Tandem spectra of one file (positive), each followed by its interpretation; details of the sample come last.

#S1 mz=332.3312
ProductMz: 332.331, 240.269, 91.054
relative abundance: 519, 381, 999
label: C23H42N+ precursor, C16H34N+ (C7H8 lost), C7H7+
Assignment: Benzyl-dimethyl-tetradecylammonium, CCCCCCCCCCCCCC[N+](C)(C)Cc1ccccc1 or a close isomer (C23H42N, [M]+). Estimated probability 0.97. Elutes at 9.7 min.
Possible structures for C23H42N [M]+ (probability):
- Benzyl-dimethyl-tetradecylammonium, CCCCCCCCCCCCCC[N+](C)(C)Cc1ccccc1 (97%)
- not listed (3%)

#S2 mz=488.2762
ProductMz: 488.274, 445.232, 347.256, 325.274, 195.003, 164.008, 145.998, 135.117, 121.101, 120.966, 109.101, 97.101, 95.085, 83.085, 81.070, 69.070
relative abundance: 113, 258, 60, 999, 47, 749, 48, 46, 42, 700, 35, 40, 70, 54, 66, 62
label: C22H44NNaO7P+ precursor, C20H39NaO7P+ (C2H5N lost), C20H36NaO3+, C20H37O3+, C3H9NaO6P+, C2H8NNaO4P+, C2H6NNaO3P+, C10H15+, C9H13+, -, -, C7H13+, C7H11+, C6H11+, C6H9+, C5H9+
Assignment: Ion C22H44NNaO7P+, likely [M+Na]+ of C22H44NO7P; structure open. Likely class: Glycerophospholipids. Estimated probability 0.98. Elutes at 10.0 min.

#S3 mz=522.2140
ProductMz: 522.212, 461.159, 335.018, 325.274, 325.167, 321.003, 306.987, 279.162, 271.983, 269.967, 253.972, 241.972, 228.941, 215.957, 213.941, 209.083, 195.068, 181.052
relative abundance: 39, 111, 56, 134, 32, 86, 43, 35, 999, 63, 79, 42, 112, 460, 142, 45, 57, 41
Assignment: Not annotated. Elutes at 10.0 min.

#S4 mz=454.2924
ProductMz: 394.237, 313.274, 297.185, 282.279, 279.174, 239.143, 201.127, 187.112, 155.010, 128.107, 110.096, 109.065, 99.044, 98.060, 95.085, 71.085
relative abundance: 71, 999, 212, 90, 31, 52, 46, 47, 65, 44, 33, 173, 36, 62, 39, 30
label: -, C19H37O3+, -, C18H36NO+, -, C17H19O+, C14H17O+, C13H15O+, C3H8O5P+, C7H14NO+, -, C7H9O+, -, C5H8NO+, -, -
Assignment: [M+H]+ of LPE 16:0, C21H44NO7P (rule-based lipid annotation). Elutes at 10.3 min.

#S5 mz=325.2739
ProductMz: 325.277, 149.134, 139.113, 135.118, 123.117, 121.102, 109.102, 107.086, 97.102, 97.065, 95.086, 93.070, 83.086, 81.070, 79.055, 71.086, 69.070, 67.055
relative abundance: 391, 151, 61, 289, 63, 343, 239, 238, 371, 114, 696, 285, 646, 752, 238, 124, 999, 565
label: C20H37O3+ precursor, -, C9H15O+, -, C9H15+, C9H13+, C8H13+, C8H11+, C7H13+, C6H9O+, C7H11+, C7H9+, C6H11+, C6H9+, C6H7+, C5H11+, C5H9+, C5H7+
Assignment: Ion formula C20H37O3+; adduct and structure open. Likely class: Glycerolipids. Estimated probability 1.00. Elutes at 10.0 min.

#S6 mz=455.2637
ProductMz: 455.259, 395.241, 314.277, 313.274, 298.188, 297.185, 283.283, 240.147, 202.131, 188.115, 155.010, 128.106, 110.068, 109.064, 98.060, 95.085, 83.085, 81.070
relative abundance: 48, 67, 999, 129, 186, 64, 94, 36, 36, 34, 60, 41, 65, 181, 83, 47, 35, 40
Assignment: No confident match or formula. Elutes at 10.3 min.

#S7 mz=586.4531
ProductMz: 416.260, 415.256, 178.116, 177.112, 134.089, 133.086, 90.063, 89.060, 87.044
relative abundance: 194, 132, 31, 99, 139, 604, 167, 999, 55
label: -, -, -, C8H17O4+, -, C6H13O3+, -, C4H9O2+, C4H7O2+
Assignment: Ion C29H64NO10+, likely [M+NH4]+ of C29H60O10; structure open. Estimated probability 0.94. Elutes at 10.5 min.
Possible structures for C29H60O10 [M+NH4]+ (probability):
- CCCCCCCCCCCOCCOCCOCCOCCOCCOCCOCCOCCOCCO (17%)
- CCCCCCCCCC(C)OCCOCCOCCOCCOCCOCCOCCOCCOCCO (in silico) (5%)
- not listed (78%)

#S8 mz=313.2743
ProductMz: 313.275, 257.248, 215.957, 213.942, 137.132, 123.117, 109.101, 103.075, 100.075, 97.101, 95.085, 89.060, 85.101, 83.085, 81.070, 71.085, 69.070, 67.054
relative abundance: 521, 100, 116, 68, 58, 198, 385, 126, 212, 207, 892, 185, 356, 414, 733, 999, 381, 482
label: C19H37O3+ precursor, C16H33O2+ (C3H4O lost), -, -, C10H17+, C9H15+, C8H13+, C5H11O2+, -, C7H13+, C7H11+, -, C6H13+, C6H11+, C6H9+, C5H11+, C5H9+, C5H7+
Assignment: Ion formula C19H37O3+; adduct and structure open. Likely class: Glycerolipids. Estimated probability 1.00. Elutes at 10.1 min.

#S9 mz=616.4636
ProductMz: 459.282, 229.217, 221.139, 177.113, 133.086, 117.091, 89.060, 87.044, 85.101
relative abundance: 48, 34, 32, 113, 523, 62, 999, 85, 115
label: -, C14H29O2+, C10H21O5+, C8H17O4+, C6H13O3+, C6H13O2+, C4H9O2+, C4H7O2+, C6H13+
Assignment: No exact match. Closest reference: Polidocanol, CCCCCCCCCCCCOCCOCCOCCOCCOCCOCCOCCOCCOCCO ([M+NH4]+ 600.4681), shifted by +15.9949 (+O). So [M+NH4]+ of C30H62O11. Most simply an extra oxygen (hydroxylated or oxidized form), position undetermined. The scaffold is a hypothesis. Elutes at 10.2 min.

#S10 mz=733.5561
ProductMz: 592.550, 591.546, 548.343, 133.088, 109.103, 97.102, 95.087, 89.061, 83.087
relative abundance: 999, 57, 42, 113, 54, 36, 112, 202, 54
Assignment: Not annotated. Elutes at 9.8 min.

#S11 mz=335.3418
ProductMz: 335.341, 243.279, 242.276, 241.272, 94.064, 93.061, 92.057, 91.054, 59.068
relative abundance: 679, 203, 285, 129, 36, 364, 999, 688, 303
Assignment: No annotation. Elutes at 9.8 min.

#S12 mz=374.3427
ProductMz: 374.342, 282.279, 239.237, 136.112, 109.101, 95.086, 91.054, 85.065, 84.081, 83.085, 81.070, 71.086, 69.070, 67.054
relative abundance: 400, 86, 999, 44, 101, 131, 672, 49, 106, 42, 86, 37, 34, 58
label: C25H44NO+ precursor, C18H36NO+ (C7H8 lost), C16H31O+, C9H14N+, C8H13+, C7H11+, C7H7+, C5H9O+, C5H10N+, C6H11+, C6H9+, -, -, C5H7+
Assignment: Ion C25H44NO+, likely [M]+ of C25H44NO; structure open. Likely class: Benzene and substituted derivatives. Estimated probability 0.89. Elutes at 9.6 min.
Possible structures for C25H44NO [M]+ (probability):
- CCCCCCCCCCCC(=O)CCCC[N+](C)(C)Cc1ccccc1 (in silico) (15%)
- CCCCCCCCCCCCC(=O)CCC[N+](C)(C)Cc1ccccc1 (in silico) (6%)
- not listed (79%)

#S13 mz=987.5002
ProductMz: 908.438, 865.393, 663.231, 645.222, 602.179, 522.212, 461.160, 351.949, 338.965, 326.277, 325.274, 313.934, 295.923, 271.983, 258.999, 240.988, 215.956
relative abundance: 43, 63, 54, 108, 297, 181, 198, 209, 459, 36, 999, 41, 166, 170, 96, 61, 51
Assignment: No confident match or formula. Elutes at 10.0 min.

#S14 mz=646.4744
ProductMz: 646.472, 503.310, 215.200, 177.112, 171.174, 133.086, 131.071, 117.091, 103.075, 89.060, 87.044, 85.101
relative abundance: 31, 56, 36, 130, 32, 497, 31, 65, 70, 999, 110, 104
label: C31H68NO12+ precursor, -, C13H27O2+, C8H17O4+, -, C6H13O3+, C6H11O3+, C6H13O2+, C5H11O2+, C4H9O2+, C4H7O2+, C6H13+
Assignment: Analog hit: Polidocanol | CCCCCCCCCCCCOCCOCCOCCOCCOCCOCCOCCOCCOCCO | [M+NH4]+ | delta +46.0055 | +CH2O2. Likely C31H64O12, observed as [M+NH4]+. The scaffold is a hypothesis. Elutes at 9.8 min.

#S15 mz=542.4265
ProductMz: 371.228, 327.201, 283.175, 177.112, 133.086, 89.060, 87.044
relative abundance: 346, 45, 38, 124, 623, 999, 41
label: C16H35O9+, C14H31O8+, -, C8H17O4+, C6H13O3+, C4H9O2+, C4H7O2+
Assignment: Ion C27H60NO9+, likely [M+NH4]+ of C27H56O9; structure open. Estimated probability 0.99. Elutes at 10.5 min.
Possible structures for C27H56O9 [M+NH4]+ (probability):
- CCCCCCCCCCCOCCOCCOCCOCCOCCOCCOCCOCCO (18%)
- CCCCCCCCCC(C)OCCOCCOCCOCCOCCOCCOCCOCCO (in silico) (10%)
- CCCCCCCCC(CC)OCCOCCOCCOCCOCCOCCOCCOCCO (in silico) (4%)
- not listed (68%)

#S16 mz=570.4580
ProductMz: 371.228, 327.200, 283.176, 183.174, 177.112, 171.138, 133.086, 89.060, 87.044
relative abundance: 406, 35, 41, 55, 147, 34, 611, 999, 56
label: C16H35O9+, -, C12H27O7+, C12H23O+, C8H17O4+, -, C6H13O3+, C4H9O2+, C4H7O2+
Assignment: Ion C29H64NO9+, likely [M+NH4]+ of C29H60O9; structure open. Estimated probability 0.96. Elutes at 9.6 min.
Possible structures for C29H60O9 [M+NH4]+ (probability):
- CCCCCCCCCCCC(C)OCCOCCOCCOCCOCCOCCOCCOCCO (26%)
- CCCCCCCCCCCCCOCCOCCOCCOCCOCCOCCOCCOCCO (14%)
- CCCCCCCCCCC(CC)OCCOCCOCCOCCOCCOCCOCCOCCO (in silico) (4%)
- CCCCCCC(CCCCCC)OCCOCCOCCOCCOCCOCCOCCOCCO (in silico) (3%)
- not listed (53%)

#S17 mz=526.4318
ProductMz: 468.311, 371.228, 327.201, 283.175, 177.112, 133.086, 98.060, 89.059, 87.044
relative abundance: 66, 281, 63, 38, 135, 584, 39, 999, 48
label: -, -, C14H31O8+, -, -, -, -, -, C4H7O2+
Assignment: Ion C27H60NO8+, likely [M+NH4]+ of C27H56O8; structure open. Estimated probability 0.96. Elutes at 10.1 min.
Possible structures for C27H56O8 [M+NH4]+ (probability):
- CCCCCCCCCCCCCOCCOCCOCCOCCOCCOCCOCCO (19%)
- CCCCCCCCCCCC(C)OCCOCCOCCOCCOCCOCCOCCO (in silico) (10%)
- not listed (71%)

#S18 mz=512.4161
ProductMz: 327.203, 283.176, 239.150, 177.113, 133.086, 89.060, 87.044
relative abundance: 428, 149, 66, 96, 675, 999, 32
label: -, -, C10H23O6+, C8H17O4+, C6H13O3+, C4H9O2+, -
Assignment: Ion C26H58NO8+, likely [M+NH4]+ of C26H54O8; structure open. Estimated probability 0.96. Elutes at 9.9 min.
Possible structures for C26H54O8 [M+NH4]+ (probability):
- Dodecylheptaglycol, CCCCCCCCCCCCOCCOCCOCCOCCOCCOCCOCCO (30%)
- CCCCCCCCCCC(C)OCCOCCOCCOCCOCCOCCOCCO (in silico) (5%)
- not listed (65%)

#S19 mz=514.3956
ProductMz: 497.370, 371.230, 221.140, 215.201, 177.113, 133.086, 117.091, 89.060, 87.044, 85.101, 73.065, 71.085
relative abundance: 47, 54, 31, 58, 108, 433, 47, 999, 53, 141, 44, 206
label: C25H53O9+ (NH3 lost), -, -, C13H27O2+, C8H17O4+, C6H13O3+, C6H13O2+, C4H9O2+, C4H7O2+, C6H13+, C4H9O+, C5H11+
Assignment: Ion C25H56NO9+, likely [M+NH4]+ of C25H52O9; structure open. Estimated probability 0.94. Elutes at 9.8 min.
Possible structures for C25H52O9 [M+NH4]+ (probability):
- CCCCCCCCCOCCOCCOCCOCCOCCOCCOCCOCCO (46%)
- CC(C)CCCCCCOCCOCCOCCOCCOCCOCCOCCOCCO (in silico) (3%)
- not listed (51%)

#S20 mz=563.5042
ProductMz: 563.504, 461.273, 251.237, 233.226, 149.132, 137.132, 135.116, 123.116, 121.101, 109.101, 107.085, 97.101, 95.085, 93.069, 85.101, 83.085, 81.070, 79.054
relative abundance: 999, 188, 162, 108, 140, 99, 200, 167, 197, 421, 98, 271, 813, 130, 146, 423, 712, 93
label: C36H67O4+ precursor, -, C17H31O+, C17H29+, C11H17+, C10H17+, C10H15+, C9H15+, C9H13+, C8H13+, C8H11+, C7H13+, C7H11+, C7H9+, C6H13+, C6H11+, C6H9+, C6H7+
Assignment: Ion formula C36H67O4+; adduct and structure open. Estimated probability 0.99. Elutes at 9.6 min.

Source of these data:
Organism: Burkholderia
Mass spectrometer: Orbitrap ID-X
Extract: butanol
Method: Orbitrap ID-X LC-MS/MS
Medium: M9
Data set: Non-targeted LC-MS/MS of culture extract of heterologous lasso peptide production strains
